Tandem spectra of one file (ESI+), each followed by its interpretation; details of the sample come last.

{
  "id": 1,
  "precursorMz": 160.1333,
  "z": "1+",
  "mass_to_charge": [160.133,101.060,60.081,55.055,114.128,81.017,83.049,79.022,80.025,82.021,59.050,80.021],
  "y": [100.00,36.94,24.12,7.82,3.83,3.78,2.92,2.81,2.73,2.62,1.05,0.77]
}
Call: Composition C8H18NO2+; not identified further. Confidence 1.00. Elutes at 0.7 min.
Peak assignments: 160.133 C8H18NO2+ (precursor); 114.128 C7H16N+ loss of CH2O2; 101.060 C5H9O2+ loss of C3H9N; 83.049 C5H7O+ loss of C3H11NO; 60.081 C3H10N+ loss of C5H8O2; 55.055 C4H7+ loss of C4H11NO2

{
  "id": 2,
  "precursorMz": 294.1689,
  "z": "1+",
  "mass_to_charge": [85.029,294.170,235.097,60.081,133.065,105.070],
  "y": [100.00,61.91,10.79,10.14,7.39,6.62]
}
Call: Composition C16H24NO4+; not identified further. Confidence 1.00. Elutes at 4.1 min.
Peak assignments: 294.170 C16H24NO4+ (precursor); 235.097 C13H15O4+ loss of C3H9N; 133.065 C9H9O+ loss of C7H15NO3; 105.070 C8H9+ loss of C8H15NO4; 85.029 C4H5O2+; 60.081 C3H10N+

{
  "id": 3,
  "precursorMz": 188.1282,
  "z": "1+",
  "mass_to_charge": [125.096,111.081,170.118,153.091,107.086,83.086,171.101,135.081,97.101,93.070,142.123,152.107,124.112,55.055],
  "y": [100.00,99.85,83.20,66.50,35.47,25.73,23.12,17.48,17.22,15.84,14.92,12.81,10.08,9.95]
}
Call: Composition C9H18NO3+; not identified further. Confidence 1.00. Elutes at 4.5 min.
Peak assignments: 171.101 C9H15O3+ loss of NH3; 170.118 C9H16NO2+ loss of H2O; 153.091 C9H13O2+ loss of H2O + NH3; 152.107 C9H14NO+ loss of 2 H2O; 142.123 C8H16NO+ loss of CH2O2; 135.081 C9H11O+ loss of 2 H2O + NH3; 125.096 C8H13O+ loss of CH5NO2; 124.112 C8H14N+ loss of CH2O2 + H2O; 111.081 C7H11O+ loss of C2H7NO2; 107.086 C8H11+ loss of CH7NO3; 97.101 C7H13+ loss of C2H5NO3; 93.070 C7H9+ loss of C2H9NO3; 83.086 C6H11+ loss of C3H7NO3; 55.055 C4H7+ loss of C5H11NO3

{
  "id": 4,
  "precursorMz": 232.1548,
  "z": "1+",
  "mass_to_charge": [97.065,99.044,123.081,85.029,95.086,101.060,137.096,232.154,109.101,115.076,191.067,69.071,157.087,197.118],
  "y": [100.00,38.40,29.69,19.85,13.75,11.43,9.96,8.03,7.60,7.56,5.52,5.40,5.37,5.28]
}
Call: Likely formula C11H18O4 ([M+NH4]+, ion C11H22NO4+). Confidence 0.94. Elutes at 5.8 min.
Peak assignments: 232.154 C11H22NO4+ (precursor); 197.118 C11H17O3+ loss of H2O + NH3; 157.087 C8H13O3+ loss of C3H9NO; 137.096 C9H13O+ loss of C2H9NO3; 123.081 C8H11O+ loss of C3H11NO3; 115.076 C6H11O2+ loss of C5H11NO2; 109.101 C8H13+ loss of C3H9NO4; 101.060 C5H9O2+ loss of C6H13NO2; 99.044 C5H7O2+ loss of C6H15NO2; 97.065 C6H9O+ loss of C5H13NO3; 95.086 C7H11+ loss of C4H11NO4; 85.029 C4H5O2+ loss of C7H17NO2; 69.071 C5H9+ loss of C6H13NO4

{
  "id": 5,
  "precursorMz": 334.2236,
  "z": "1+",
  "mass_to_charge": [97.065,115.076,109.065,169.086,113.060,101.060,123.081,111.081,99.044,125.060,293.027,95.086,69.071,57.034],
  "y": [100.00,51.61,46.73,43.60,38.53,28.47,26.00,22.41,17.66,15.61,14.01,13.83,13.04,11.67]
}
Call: Likely formula C16H28O6 ([M+NH4]+, ion C16H32NO6+). Confidence 0.93. Elutes at 6.9 min.
Peak assignments: 169.086 C9H13O3+ loss of C7H19NO3; 125.060 C7H9O2+; 123.081 C8H11O+; 115.076 C6H11O2+; 113.060 C6H9O2+; 111.081 C7H11O+; 109.065 C7H9O+; 101.060 C5H9O2+; 99.044 C5H7O2+; 97.065 C6H9O+; 95.086 C7H11+; 69.071 C5H9+; 57.034 C3H5O+

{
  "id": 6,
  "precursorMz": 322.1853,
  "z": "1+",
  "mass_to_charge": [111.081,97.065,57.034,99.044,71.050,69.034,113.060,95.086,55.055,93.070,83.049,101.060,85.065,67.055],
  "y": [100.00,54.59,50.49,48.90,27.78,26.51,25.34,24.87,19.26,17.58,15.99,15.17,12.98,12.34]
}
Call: Likely formula C14H24O7 ([M+NH4]+, ion C14H28NO7+). Confidence 0.96. Elutes at 7.6 min.
Peak assignments: 113.060 C6H9O2+; 111.081 C7H11O+; 101.060 C5H9O2+; 99.044 C5H7O2+; 97.065 C6H9O+; 95.086 C7H11+; 93.070 C7H9+; 85.065 C5H9O+; 83.049 C5H7O+; 71.050 C4H7O+; 69.034 C4H5O+; 67.055 C5H7+; 57.034 C3H5O+; 55.055 C4H7+

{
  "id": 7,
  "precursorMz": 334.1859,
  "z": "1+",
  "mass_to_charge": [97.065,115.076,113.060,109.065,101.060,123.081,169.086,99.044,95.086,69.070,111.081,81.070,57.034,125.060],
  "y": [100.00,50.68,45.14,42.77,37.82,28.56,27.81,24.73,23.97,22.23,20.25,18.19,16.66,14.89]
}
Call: Likely formula C15H24O7 ([M+NH4]+, ion C15H28NO7+). Confidence 0.90. Elutes at 7.7 min.
Peak assignments: 169.086 C9H13O3+ loss of C6H15NO4; 125.060 C7H9O2+; 123.081 C8H11O+; 115.076 C6H11O2+; 113.060 C6H9O2+; 111.081 C7H11O+; 109.065 C7H9O+; 101.060 C5H9O2+; 99.044 C5H7O2+; 97.065 C6H9O+; 95.086 C7H11+; 81.070 C6H9+; 69.070 C5H9+; 57.034 C3H5O+

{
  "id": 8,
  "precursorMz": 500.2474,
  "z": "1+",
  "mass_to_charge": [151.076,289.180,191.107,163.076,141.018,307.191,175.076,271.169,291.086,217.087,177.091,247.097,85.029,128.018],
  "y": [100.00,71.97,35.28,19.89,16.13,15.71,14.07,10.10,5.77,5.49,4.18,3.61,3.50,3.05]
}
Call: Likely formula C24H34O10 ([M+NH4]+, ion C24H38NO10+). Confidence 0.99. Elutes at 8.0 min.
Peak assignments: 307.191 C18H27O4+ loss of C6H11NO6; 289.180 C18H25O3+; 271.169 C18H23O2+; 217.087 C13H13O3+; 191.107 C12H15O2+; 177.091 C11H13O2+; 175.076 C11H11O2+; 163.076 C10H11O2+; 151.076 C9H11O2+; 141.018 C6H5O4+

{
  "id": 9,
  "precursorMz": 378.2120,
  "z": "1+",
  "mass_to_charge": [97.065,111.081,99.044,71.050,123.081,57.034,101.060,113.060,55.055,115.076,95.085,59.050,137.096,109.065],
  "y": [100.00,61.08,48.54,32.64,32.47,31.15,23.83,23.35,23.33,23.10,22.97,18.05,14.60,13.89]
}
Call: Composition C17H32NO8+; not identified further. Confidence 0.95. Elutes at 9.4 min.
Peak assignments: 137.096 C9H13O+; 123.081 C8H11O+; 115.076 C6H11O2+; 113.060 C6H9O2+; 111.081 C7H11O+; 109.065 C7H9O+; 101.060 C5H9O2+; 99.044 C5H7O2+; 97.065 C6H9O+; 95.085 C7H11+; 71.050 C4H7O+; 59.050 C3H7O+; 57.034 C3H5O+; 55.055 C4H7+
Possible structures for C17H28O8 [M+NH4]+ (probability): C(OCC(COCC1CO1)(COCC1CO1)COCC1CO1)C1CO1 13%; none of these 87%

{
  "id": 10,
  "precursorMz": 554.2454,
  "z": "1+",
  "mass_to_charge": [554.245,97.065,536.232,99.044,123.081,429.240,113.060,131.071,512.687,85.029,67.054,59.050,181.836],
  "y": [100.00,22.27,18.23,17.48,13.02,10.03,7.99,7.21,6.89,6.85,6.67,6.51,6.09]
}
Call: Precursor ion composition C23H40NO14+; no structure assigned. Elutes at 9.4 min.
Peak assignments: 554.245 C23H40NO14+ (precursor); 536.232 C23H38NO13+ loss of H2O; 131.071 C6H11O3+; 123.081 C8H11O+; 113.060 C6H9O2+; 99.044 C5H7O2+; 97.065 C6H9O+; 85.029 C4H5O2+; 67.054 C5H7+; 59.050 C3H7O+

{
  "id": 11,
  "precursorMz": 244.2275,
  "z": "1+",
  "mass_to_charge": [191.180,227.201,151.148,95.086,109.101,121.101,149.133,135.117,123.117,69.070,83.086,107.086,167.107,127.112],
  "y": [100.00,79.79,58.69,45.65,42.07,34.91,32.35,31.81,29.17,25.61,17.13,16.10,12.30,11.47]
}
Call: Composition C14H30NO2+; not identified further. Confidence 1.00. Elutes at 10.3 min.
Peak assignments: 227.201 C14H27O2+ loss of NH3; 191.180 C14H23+ loss of 2 H2O + NH3; 151.148 C11H19+ loss of C3H11NO2; 149.133 C11H17+ loss of C3H13NO2; 127.112 C8H15O+ loss of C6H15NO; 123.117 C9H15+ loss of C5H15NO2; 121.101 C9H13+ loss of C5H17NO2; 109.101 C8H13+ loss of C6H17NO2; 107.086 C8H11+ loss of C6H19NO2; 95.086 C7H11+ loss of C7H19NO2; 83.086 C6H11+ loss of C8H19NO2; 69.070 C5H9+ loss of C9H21NO2

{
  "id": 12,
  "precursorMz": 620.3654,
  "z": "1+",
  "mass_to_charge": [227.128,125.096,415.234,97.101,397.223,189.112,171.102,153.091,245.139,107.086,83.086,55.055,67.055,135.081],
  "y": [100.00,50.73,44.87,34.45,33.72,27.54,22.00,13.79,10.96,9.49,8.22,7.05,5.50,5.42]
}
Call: Ion formula probably C30H54NO12+. Elutes at 10.5 min.
Peak assignments: 415.234 C21H35O8+; 397.223 C21H33O7+; 245.139 C12H21O5+; 227.128 C12H19O4+; 189.112 C9H17O4+; 171.102 C9H15O3+; 153.091 C9H13O2+; 135.081 C9H11O+; 125.096 C8H13O+; 107.086 C8H11+; 97.101 C7H13+; 83.086 C6H11+; 67.055 C5H7+; 55.055 C4H7+

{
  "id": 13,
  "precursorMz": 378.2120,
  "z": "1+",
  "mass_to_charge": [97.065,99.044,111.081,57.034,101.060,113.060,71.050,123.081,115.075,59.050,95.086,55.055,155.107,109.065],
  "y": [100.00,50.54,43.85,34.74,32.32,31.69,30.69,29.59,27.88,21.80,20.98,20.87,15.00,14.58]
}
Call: Composition C17H32NO8+; not identified further. Confidence 0.91. Elutes at 10.7 min.
Peak assignments: 155.107 C9H15O2+; 123.081 C8H11O+; 115.075 C6H11O2+; 113.060 C6H9O2+; 111.081 C7H11O+; 109.065 C7H9O+; 101.060 C5H9O2+; 99.044 C5H7O2+; 97.065 C6H9O+; 95.086 C7H11+; 71.050 C4H7O+; 59.050 C3H7O+; 57.034 C3H5O+; 55.055 C4H7+
Possible structures for C17H28O8 [M+NH4]+ (probability): C(OCC(COCC1CO1)(COCC1CO1)COCC1CO1)C1CO1 23%; none of these 77%

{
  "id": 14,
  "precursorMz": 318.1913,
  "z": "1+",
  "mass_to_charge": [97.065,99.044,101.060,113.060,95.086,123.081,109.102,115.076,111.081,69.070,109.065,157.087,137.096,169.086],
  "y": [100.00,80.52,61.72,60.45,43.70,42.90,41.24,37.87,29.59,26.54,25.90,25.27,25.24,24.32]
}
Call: Composition C15H28NO6+; not identified further. Confidence 0.97. Elutes at 10.8 min.
Peak assignments: 169.086 C9H13O3+ loss of C6H15NO3; 157.087 C8H13O3+ loss of C7H15NO3; 137.096 C9H13O+ loss of C6H15NO5; 123.081 C8H11O+ loss of C7H17NO5; 115.076 C6H11O2+; 113.060 C6H9O2+; 111.081 C7H11O+; 109.102 C8H13+; 109.065 C7H9O+; 101.060 C5H9O2+; 99.044 C5H7O2+; 97.065 C6H9O+; 95.086 C7H11+; 69.070 C5H9+

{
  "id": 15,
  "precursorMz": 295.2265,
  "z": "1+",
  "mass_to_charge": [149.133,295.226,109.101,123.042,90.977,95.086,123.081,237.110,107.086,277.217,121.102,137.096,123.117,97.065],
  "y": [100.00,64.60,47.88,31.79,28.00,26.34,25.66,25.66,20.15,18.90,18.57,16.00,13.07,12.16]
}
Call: Composition C18H31O3+; not identified further. Confidence 0.99. Elutes at 10.9 min.
Peak assignments: 295.226 C18H31O3+ (precursor); 277.217 C18H29O2+ loss of H2O; 149.133 C11H17+ loss of C7H14O3; 137.096 C9H13O+ loss of C9H18O2; 123.117 C9H15+ loss of C9H16O3; 123.081 C8H11O+ loss of C10H20O2; 121.102 C9H13+ loss of C9H18O3; 109.101 C8H13+ loss of C10H18O3; 107.086 C8H11+ loss of C10H20O3; 97.065 C6H9O+ loss of C12H22O2; 95.086 C7H11+

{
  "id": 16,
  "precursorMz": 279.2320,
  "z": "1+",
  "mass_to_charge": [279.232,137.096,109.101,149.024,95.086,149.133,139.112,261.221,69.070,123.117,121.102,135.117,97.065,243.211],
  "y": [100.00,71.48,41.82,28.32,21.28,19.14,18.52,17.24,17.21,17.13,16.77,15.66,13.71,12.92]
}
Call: Composition C18H31O2+; not identified further. Confidence 0.99. Elutes at 11.0 min.
Peak assignments: 279.232 C18H31O2+ (precursor); 261.221 C18H29O+ loss of H2O; 243.211 C18H27+ loss of 2 H2O; 149.133 C11H17+ loss of C7H14O2; 139.112 C9H15O+ loss of C9H16O; 137.096 C9H13O+ loss of C9H18O; 135.117 C10H15+ loss of C8H16O2; 123.117 C9H15+ loss of C9H16O2; 121.102 C9H13+ loss of C9H18O2; 109.101 C8H13+ loss of C10H18O2; 97.065 C6H9O+ loss of C12H22O; 95.086 C7H11+ loss of C11H20O2; 69.070 C5H9+

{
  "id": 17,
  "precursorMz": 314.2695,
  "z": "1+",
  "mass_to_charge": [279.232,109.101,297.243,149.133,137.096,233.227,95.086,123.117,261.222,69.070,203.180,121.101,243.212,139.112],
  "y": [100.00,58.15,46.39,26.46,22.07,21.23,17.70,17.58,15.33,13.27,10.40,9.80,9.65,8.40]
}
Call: Composition C18H36NO3+; not identified further. Confidence 1.00. Elutes at 11.0 min.
Peak assignments: 297.243 C18H33O3+ loss of NH3; 279.232 C18H31O2+ loss of H2O + NH3; 261.222 C18H29O+ loss of 2 H2O + NH3; 243.212 C18H27+ loss of H9NO3; 233.227 C17H29+ loss of CH7NO3; 203.180 C15H23+ loss of C3H13NO3; 149.133 C11H17+ loss of C7H19NO3; 139.112 C9H15O+ loss of C9H21NO2; 137.096 C9H13O+ loss of C9H23NO2; 123.117 C9H15+ loss of C9H21NO3; 121.101 C9H13+ loss of C9H23NO3; 109.101 C8H13+; 95.086 C7H11+; 69.070 C5H9+

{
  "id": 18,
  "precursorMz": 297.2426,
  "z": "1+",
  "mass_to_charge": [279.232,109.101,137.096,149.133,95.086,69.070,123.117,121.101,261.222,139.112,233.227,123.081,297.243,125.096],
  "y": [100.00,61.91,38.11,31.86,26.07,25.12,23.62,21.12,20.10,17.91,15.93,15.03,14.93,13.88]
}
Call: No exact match. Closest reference: FA 18:2;O3 ([M+H-2H2O]+ 293.2111), shifted by +4.0313 (+H4). Ion formula C18H33O3+. Treat the relationship as a lead only. Elutes at 11.1 min.
Peak assignments: 297.243 C18H33O3+ (precursor); 279.232 C18H31O2+ loss of H2O; 261.222 C18H29O+ loss of 2 H2O; 233.227 C17H29+ loss of CH2O2 + H2O; 149.133 C11H17+ loss of C7H16O3; 139.112 C9H15O+ loss of C9H18O2; 137.096 C9H13O+ loss of C9H20O2; 125.096 C8H13O+ loss of C10H20O2; 123.117 C9H15+ loss of C9H18O3; 123.081 C8H11O+ loss of C10H22O2; 121.101 C9H13+ loss of C9H20O3; 109.101 C8H13+ loss of C10H20O3; 95.086 C7H11+; 69.070 C5H9+

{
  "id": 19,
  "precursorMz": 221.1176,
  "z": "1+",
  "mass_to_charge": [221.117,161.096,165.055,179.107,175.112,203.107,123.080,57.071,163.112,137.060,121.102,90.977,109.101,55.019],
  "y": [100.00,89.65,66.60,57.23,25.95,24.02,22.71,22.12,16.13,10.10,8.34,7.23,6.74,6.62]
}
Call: Composition C13H17O3+; not identified further. Confidence 1.00. Elutes at 11.1 min.
Peak assignments: 221.117 C13H17O3+ (precursor); 203.107 C13H15O2+ loss of H2O; 179.107 C11H15O2+ loss of C2H2O; 175.112 C12H15O+ loss of CH2O2; 165.055 C9H9O3+ loss of C4H8; 163.112 C11H15O+ loss of C2H2O2; 161.096 C11H13O+ loss of C2H4O2; 137.060 C8H9O2+ loss of C5H8O; 123.080 C8H11O+ loss of C5H6O2; 121.102 C9H13+ loss of C4H4O3; 109.101 C8H13+ loss of C5H4O3; 57.071 C4H9+ loss of C9H8O3; 55.019 C3H3O+ loss of C10H14O2

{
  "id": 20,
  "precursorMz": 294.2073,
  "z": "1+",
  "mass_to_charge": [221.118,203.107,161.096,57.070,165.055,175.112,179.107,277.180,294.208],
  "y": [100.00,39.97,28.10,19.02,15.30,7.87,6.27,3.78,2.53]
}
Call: Composition C17H28NO3+; not identified further. Likely class: Benzene and substituted derivatives. Confidence 1.00. Elutes at 11.1 min.
Peak assignments: 294.208 C17H28NO3+ (precursor); 221.118 C13H17O3+ loss of C4H11N; 179.107 C11H15O2+ loss of C6H13NO; 175.112 C12H15O+ loss of C5H13NO2; 165.055 C9H9O3+ loss of C8H19N; 161.096 C11H13O+ loss of C6H15NO2; 57.070 C4H9+

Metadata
Species: Mus musculus
Mass spectrometer: Q Exactive
Preparation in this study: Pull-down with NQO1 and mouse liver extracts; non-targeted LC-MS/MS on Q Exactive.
Run details: material: liver extract
Title: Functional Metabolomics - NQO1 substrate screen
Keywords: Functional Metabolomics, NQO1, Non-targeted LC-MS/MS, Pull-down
